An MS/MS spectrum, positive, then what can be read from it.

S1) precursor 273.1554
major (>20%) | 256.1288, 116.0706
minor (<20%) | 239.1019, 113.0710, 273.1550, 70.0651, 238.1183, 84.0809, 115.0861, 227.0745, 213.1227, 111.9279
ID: C11H21N4O4+; most likely C11H20N4O4 as [M+H]+. No structure assigned. Confidence 1.00. Retention 4.0 min.
Structure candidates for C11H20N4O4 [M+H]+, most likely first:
  NC(=O)NCCCC(N)C(=O)N1CCCC1C(=O)O (in silico): 0.17
  something else: 0.83
Peak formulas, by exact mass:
  70.0651 C4H8N+
  113.0710 C5H9N2O+ loss of C6H12N2O3
  116.0706 C5H10NO2+ loss of C6H11N3O2
  238.1183 C11H16N3O3+ loss of H2O + NH3
  256.1288 C11H18N3O4+ loss of NH3
  273.1550 C11H21N4O4+ (precursor)

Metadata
Species: Homo sapiens
Material: vaginal fluid
Method: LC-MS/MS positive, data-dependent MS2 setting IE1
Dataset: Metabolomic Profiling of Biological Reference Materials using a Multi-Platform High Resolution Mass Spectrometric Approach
